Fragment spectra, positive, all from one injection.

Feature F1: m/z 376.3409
341.303 / 100.0 C21H41O3+ loss of H2O + NH3
95.086 / 46.4 C7H11+
81.070 / 34.9 C6H9+
57.071 / 34.7
109.101 / 32.8 C8H13+
71.086 / 30.5 C5H11+
97.101 / 27.9 C7H13+
69.071 / 26.3
67.055 / 20.9
123.117 / 20.6 C9H15+
83.086 / 19.3 C6H11+
342.309 / 19.1
85.102 / 18.4 C6H13+
285.279 / 16.2 C18H37O2+ loss of C3H9NO2
111.117 / 8.2 C8H15+
137.132 / 6.1 C10H17+
267.267 / 5.6 C18H35O+
113.935 / 4.3
55.055 / 3.6
148.018 / 3.4
89.061 / 3.3
55.963 / 2.6
Assignment: C21H42O4, [M+NH4]+: MG 18:0 or an isomer (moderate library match). Eluted at 765 s.

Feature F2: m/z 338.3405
69.070 / 100.0 C5H9+
97.101 / 98.9 C7H13+
83.086 / 97.2 C6H11+
95.086 / 83.5 C7H11+
81.070 / 78.6 C6H9+
135.117 / 67.5 C10H15+
109.101 / 56.6 C8H13+
303.304 / 54.0 C22H39+ loss of H2O + NH3
149.132 / 52.7 C11H17+
121.101 / 50.0 C9H13+
338.340 / 48.8 precursor
114.091 / 47.4 C6H12NO+
111.117 / 39.2 C8H15+
100.076 / 39.0 C5H10NO+
67.055 / 38.6 C5H7+
111.080 / 35.7 C7H11O+
97.065 / 32.3 C6H9O+
128.107 / 31.9 C7H14NO+
321.314 / 31.2 C22H41O+ loss of NH3
107.086 / 31.0 C8H11+
57.071 / 30.6 C4H9+
163.148 / 30.1 C12H19+
71.086 / 28.3 C5H11+
123.117 / 28.0 C9H15+
93.070 / 27.7 C7H9+
139.111 / 22.8 C9H15O+
125.096 / 20.7 C8H13O+
86.060 / 17.7 C4H8NO+
177.163 / 17.1 C13H21+
142.122 / 16.1 C8H16NO+
85.101 / 15.1 C6H13+
153.127 / 14.0 C10H17O+
156.138 / 13.3 C9H18NO+
79.055 / 13.0 C6H7+
137.132 / 10.4 C10H17+
191.179 / 10.3
Assignment: Ion formula C22H44NO+; adduct and structure open. May be an in-source fragment. Eluted at 818 s.

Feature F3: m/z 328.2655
75.027 / 100.0 C3H7S+
93.037 / 27.7 C3H9OS+
117.073 / 24.6 C6H13S+
304.229 / 15.9
286.219 / 13.0 C16H32NOS+ loss of C3H6
98.984 / 3.2
76.026 / 2.9
Assignment: Level 4: C19H37NOS | [M+H]+. Eluted at 821 s.

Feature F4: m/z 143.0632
143.063 / 100.0 precursor
69.045 / 47.5 C3H5N2+ loss of C3H6S
75.027 / 16.5 C3H7S+ loss of C3H4N2
55.055 / 4.1
81.100 / 3.8
Assignment: C6H11N2S+; most likely C6H10N2S as [M+H]+. No structure assigned. Eluted at 822 s.

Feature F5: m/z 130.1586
130.159 / 100.0 precursor
88.112 / 14.6 C5H14N+ loss of C3H6
74.097 / 4.6 C4H12N+ loss of C4H8
89.060 / 3.2
Assignment: Ion formula C8H20N+; adduct and structure open. Likely class: Organonitrogen compounds. Eluted at 823 s.

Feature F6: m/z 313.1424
91.055 / 100.0 C7H7+
149.023 / 42.9 C8H5O3+
Assignment: Benzyl butyl phthalate, CCCCOC(=O)c1ccccc1C(=O)OCc1ccccc1 or a close isomer (C19H20O4, [M+H]+). Likely class: Benzene and substituted derivatives. Eluted at 833 s.
Chance of each structure for C19H20O4 [M+H]+: Benzyl butyl phthalate, CCCCOC(=O)c1ccccc1C(=O)OCc1ccccc1 (0.47) | not listed (0.53)

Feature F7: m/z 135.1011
73.065 / 100.0 C4H9O+ loss of C2H6O2
89.060 / 19.7 C4H9O2+ loss of C2H6O
59.050 / 3.4
74.069 / 3.2
117.091 / 3.0
Assignment: Ion formula C6H15O3+; adduct and structure open. Eluted at 838 s.

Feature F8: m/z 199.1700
69.070 / 100.0 C5H9+
111.117 / 67.4 C8H15+ loss of C4H8O2
74.097 / 63.9
100.076 / 8.4
158.154 / 7.4
81.070 / 5.8 C6H9+
174.159 / 5.6
55.055 / 5.4 C4H7+
67.962 / 4.7
70.911 / 4.5
Assignment: C12H23O2+; most likely C12H22O2 as [M+H]+. No structure assigned. Eluted at 839 s.

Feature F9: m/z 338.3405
69.070 / 100.0 C5H9+
97.101 / 78.0 C7H13+
81.070 / 69.8 C6H9+
83.086 / 63.4 C6H11+
95.086 / 59.3 C7H11+
121.101 / 56.3 C9H13+
135.117 / 52.0 C10H15+
114.091 / 45.6 C6H12NO+
149.133 / 45.0 C11H17+
109.101 / 44.5 C8H13+
71.086 / 41.7 C5H11+
57.071 / 41.6 C4H9+
100.076 / 38.5 C5H10NO+
67.055 / 34.1 C5H7+
55.055 / 33.3 C4H7+
111.081 / 32.7 C7H11O+
97.065 / 30.8 C6H9O+
303.304 / 28.6 C22H39+ loss of H2O + NH3
338.342 / 27.5 precursor
128.107 / 25.6 C7H14NO+
321.314 / 15.0 C22H41O+ loss of NH3
163.148 / 15.0 C12H19+
107.086 / 14.8 C8H11+
93.070 / 14.3 C7H9+
125.096 / 14.1 C8H13O+
139.112 / 13.6 C9H15O+
111.117 / 13.4 C8H15+
123.117 / 13.0 C9H15+
85.101 / 10.5 C6H13+
142.122 / 9.6 C8H16NO+
86.060 / 9.1 C4H8NO+
79.055 / 8.1 C6H7+
150.134 / 8.1
177.163 / 7.9
153.127 / 7.7
264.056 / 7.0
Assignment: C22H43NO, seen as [M+H]+: FA 22:1 amide. Eluted at 839 s.

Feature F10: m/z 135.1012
73.065 / 100.0 C4H9O+ loss of C2H6O2
89.060 / 21.3 C4H9O2+ loss of C2H6O
59.050 / 2.4
Assignment: Ion formula C6H15O3+; adduct and structure open. Eluted at 848 s.

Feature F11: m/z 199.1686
69.070 / 100.0 C5H9+
74.097 / 96.9
111.117 / 54.2 C8H15+ loss of C4H8O2
100.076 / 16.8
158.154 / 9.1
57.071 / 7.4 C4H9+
161.063 / 7.4
178.781 / 7.2
99.072 / 7.2
83.086 / 6.8 C6H11+
72.045 / 6.3
54.895 / 5.6
50.955 / 5.2
Assignment: C12H23O2+; most likely C12H22O2 as [M+H]+. No structure assigned. Eluted at 850 s.

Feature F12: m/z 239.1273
105.034 / 100.0 C7H5O+
163.075 / 77.1 C10H11O2+ loss of C3H8O2
59.050 / 33.7 C3H7O+
103.076 / 15.1 C5H11O2+
113.964 / 13.9
198.021 / 7.2
89.060 / 6.4 C4H9O2+
216.032 / 5.4
91.055 / 5.0 C7H7+
193.015 / 4.6
81.070 / 4.0
137.965 / 3.8
84.960 / 3.3
95.086 / 3.2
108.925 / 2.7
68.994 / 2.6
Assignment: C13H19O4+; most likely C13H18O4 as [M+H]+. No structure assigned. Eluted at 866 s.
Chance of each structure for C13H18O4 [M+H]+: 2-[2-(2-methoxyethoxy)ethoxy]-1-phenylethanone, COCCOCCOCC(=O)c1ccccc1 (0.14) | 1-(2-hydroxypropoxy)propan-2-yl benzoate, CC(O)COCC(C)OC(=O)c1ccccc1 (0.09) | not listed (0.77)

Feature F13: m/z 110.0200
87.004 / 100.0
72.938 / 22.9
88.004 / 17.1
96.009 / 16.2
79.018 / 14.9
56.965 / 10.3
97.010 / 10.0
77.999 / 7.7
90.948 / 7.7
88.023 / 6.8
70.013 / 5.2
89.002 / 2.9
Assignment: No confident match or formula. Eluted at 866 s.

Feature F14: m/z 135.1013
73.065 / 100.0 C4H9O+ loss of C2H6O2
89.060 / 22.9 C4H9O2+ loss of C2H6O
59.050 / 2.8
74.069 / 2.5
Assignment: Ion formula C6H15O3+; adduct and structure open. Likely class: Organooxygen compounds. May be an in-source fragment. Eluted at 870 s.

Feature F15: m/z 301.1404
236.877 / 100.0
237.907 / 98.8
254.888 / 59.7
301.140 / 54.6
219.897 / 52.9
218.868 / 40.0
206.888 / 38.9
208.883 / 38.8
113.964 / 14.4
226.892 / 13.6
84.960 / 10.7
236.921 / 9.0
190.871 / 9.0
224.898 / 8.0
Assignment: Not annotated. Eluted at 870 s.

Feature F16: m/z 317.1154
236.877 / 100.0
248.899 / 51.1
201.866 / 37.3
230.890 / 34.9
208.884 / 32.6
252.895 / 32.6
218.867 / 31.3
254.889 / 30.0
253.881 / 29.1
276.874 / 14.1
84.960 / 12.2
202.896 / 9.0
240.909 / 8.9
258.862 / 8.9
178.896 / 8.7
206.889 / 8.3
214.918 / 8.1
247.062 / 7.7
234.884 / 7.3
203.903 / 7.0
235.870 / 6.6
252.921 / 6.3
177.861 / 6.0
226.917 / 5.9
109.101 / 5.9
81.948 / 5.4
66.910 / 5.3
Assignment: Unassigned. Eluted at 871 s.

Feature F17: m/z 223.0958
149.023 / 100.0 C8H5O3+ loss of C4H10O
113.964 / 12.4
177.054 / 10.6 C10H9O3+ loss of C2H6O
141.958 / 9.9
150.026 / 5.2
159.969 / 2.4
Assignment: Diethyl phthalate, CCOC(=O)c1ccccc1C(=O)OCC; C12H14O4, [M+H]+. No standard was run. Eluted at 875 s.
Chance of each structure for C12H14O4 [M+H]+: Diethyl phthalate, CCOC(=O)c1ccccc1C(=O)OCC (0.94) | not listed (0.06)

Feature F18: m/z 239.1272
105.034 / 100.0 C7H5O+
163.075 / 82.1 C10H11O2+ loss of C3H8O2
59.050 / 45.6 C3H7O+
103.076 / 16.0 C5H11O2+
198.021 / 12.4
113.964 / 6.9
220.906 / 6.1
216.032 / 5.7
149.023 / 5.6
149.060 / 5.5 C9H9O2+ loss of C4H10O2
89.060 / 5.0 C4H9O2+
91.054 / 4.7 C7H7+
95.085 / 4.1 C7H11+
84.960 / 3.6
183.928 / 3.6
155.974 / 3.5
119.085 / 3.4
162.970 / 3.4
197.920 / 3.4
137.964 / 3.2
93.070 / 3.1
133.085 / 3.0
103.917 / 2.9
73.029 / 2.9
Assignment: C13H19O4+; most likely C13H18O4 as [M+H]+. No structure assigned. Eluted at 878 s.
Chance of each structure for C13H18O4 [M+H]+: 2-[2-(2-methoxyethoxy)ethoxy]-1-phenylethanone, COCCOCCOCC(=O)c1ccccc1 (0.14) | 1-(2-hydroxypropoxy)propan-2-yl benzoate, CC(O)COCC(C)OC(=O)c1ccccc1 (0.09) | not listed (0.77)

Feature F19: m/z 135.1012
73.065 / 100.0 C4H9O+ loss of C2H6O2
89.060 / 19.4 C4H9O2+ loss of C2H6O
59.050 / 4.4 C3H7O+ loss of C3H8O2
Assignment: Ion formula C6H15O3+; adduct and structure open. May be an in-source fragment. Eluted at 880 s.

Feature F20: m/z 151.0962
73.065 / 100.0 C4H9O+ loss of C2H6O3
89.060 / 79.4 C4H9O2+ loss of C2H6O2
93.070 / 45.8
135.101 / 38.1
107.086 / 32.4
133.101 / 23.0
59.050 / 20.3 C3H7O+ loss of C3H8O3
117.091 / 16.5
128.019 / 14.6
110.009 / 14.4
109.065 / 13.0
88.005 / 9.3
91.055 / 9.0
109.101 / 8.8
105.070 / 8.4
123.117 / 7.9
81.070 / 7.6
123.081 / 4.1
82.014 / 3.8
115.964 / 3.4
133.008 / 3.4
95.049 / 3.1
100.025 / 2.9
67.055 / 2.4
123.023 / 2.3
95.086 / 2.2
123.034 / 2.1
Assignment: C6H15O4+; most likely C6H14O4 as [M+H]+. No structure assigned. Eluted at 882 s.
Chance of each structure for C6H14O4 [M+H]+: Triethylene glycol, OCCOCCOCCO (0.20) | 1-ethoxy-2-(2-hydroperoxyethoxy)ethane, CCOCCOCCOO (0.13) | not listed (0.67)

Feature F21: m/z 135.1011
73.065 / 100.0 C4H9O+ loss of C2H6O2
89.060 / 22.3 C4H9O2+ loss of C2H6O
59.050 / 6.8 C3H7O+ loss of C3H8O2
113.964 / 5.0
114.091 / 4.7
117.091 / 3.0
107.049 / 2.5
74.069 / 2.2
Assignment: Ion formula C6H15O3+; adduct and structure open. Eluted at 891 s.

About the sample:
Organisms in the study include: Bacteria, Fungi
MS platform: Q Exactive Plus
Preparation in this study: Swabs preserved in 50% ethanol; HPLC-MS/MS on Q Exactive, XBridge BEH Shield RP18 column, water/acetonitrile with 0.1% formic acid, positive mode, HCD MS2; Compound Discoverer processing.
Setting: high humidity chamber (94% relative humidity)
Material: building material coupon swab
Project: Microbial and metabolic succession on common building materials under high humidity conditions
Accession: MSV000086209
